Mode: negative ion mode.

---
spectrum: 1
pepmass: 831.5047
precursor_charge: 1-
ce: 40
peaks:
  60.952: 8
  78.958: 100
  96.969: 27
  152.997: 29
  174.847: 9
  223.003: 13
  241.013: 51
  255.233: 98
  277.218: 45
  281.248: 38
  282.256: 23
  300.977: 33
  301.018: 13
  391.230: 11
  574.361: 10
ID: Likely formula C43H77O13P ([M-H]-, ion C43H76O13P-). Observed at 613 s.
Assigned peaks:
  78.958 O3P-
  96.969 H2O4P-
  281.248 C18H33O2-
  301.018 C11H9O10-
  391.230 C19H35O8-
  574.361 C30H55O8P-•

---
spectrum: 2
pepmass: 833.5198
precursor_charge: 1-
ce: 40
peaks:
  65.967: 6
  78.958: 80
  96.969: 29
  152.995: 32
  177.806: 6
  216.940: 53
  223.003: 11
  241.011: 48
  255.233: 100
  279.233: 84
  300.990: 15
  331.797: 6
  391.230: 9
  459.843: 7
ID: Fragments are those of a phosphatidylinositol. Mass fits PI 16:0_18:2, C43H79O13P, as [M-H]-. Observed at 655 s.
Assigned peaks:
  78.958 O3P-
  96.969 H2O4P-
  152.995 C3H6O5P-
  391.230 C19H35O8-

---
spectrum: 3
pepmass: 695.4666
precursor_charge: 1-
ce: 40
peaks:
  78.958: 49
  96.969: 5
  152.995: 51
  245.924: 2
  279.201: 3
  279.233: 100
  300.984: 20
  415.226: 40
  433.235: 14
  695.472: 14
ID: [M-H]- of PA 18:2_18:2, C39H69O8P (rule-based lipid annotation). Observed at 656 s.
Assigned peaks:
  78.958 O3P-
  96.969 H2O4P-
  152.995 C3H6O5P-
  433.235 C21H38O7P-

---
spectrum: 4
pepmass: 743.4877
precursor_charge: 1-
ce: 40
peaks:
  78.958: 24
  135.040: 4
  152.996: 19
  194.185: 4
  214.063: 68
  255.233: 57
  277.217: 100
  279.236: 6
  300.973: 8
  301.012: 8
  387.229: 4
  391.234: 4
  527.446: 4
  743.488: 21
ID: Level 3: PG 16:0_18:3 | C40H73O10P | [M-H]-. Observed at 657 s.
Assigned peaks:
  78.958 O3P-
  152.996 C3H6O5P-
  214.063 C13H10O3-•
  527.446 C35H59O3-
  743.488 C40H72O10P- precursor

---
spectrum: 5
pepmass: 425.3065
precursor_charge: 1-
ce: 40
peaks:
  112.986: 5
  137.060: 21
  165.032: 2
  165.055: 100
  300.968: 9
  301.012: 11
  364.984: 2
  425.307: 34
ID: Likely formula C28H42O3 ([M-H]-, ion C28H41O3-). Observed at 666 s.
Assigned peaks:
  137.060 C8H9O2-
  165.055 C9H9O3-
  425.307 C28H41O3- precursor

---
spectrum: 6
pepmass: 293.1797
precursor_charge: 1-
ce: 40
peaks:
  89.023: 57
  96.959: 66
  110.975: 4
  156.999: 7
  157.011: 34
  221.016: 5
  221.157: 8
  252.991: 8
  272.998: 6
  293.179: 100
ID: Likely formula C14H30O4S ([M-H]-, ion C14H29O4S-). Observed at 671 s.
Assigned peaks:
  89.023 C3H5O3-
  96.959 HO4S- (C14H28 lost)
  110.975 CH3O4S- (C13H26 lost)
  221.157 C11H25O2S- (C3H4O2 lost)
  293.179 C14H29O4S- precursor
Structure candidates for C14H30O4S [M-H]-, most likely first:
  sodium-tetradecyl-sulfate, CCCCC(CC)CCC(CC(C)C)OS(=O)(=O)O (0.46)
  Myristyl sulfate, CCCCCCCCCCCCCCOS(=O)(=O)O (0.11)
  not listed (0.43)

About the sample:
Organism: Triticum aestivum
Mass spectrometer: Thermo Q Exactive HF-X Orbitrap
This injection: material: grain; extract: 80% methanol; strain: Zhoumai 22; method: negative polarity, C18; chromatography: Reversed phase; Thermo Hypersil GOLD C18 (100 x 2.1mm, 1.9um); sample source: wheat grains
Project: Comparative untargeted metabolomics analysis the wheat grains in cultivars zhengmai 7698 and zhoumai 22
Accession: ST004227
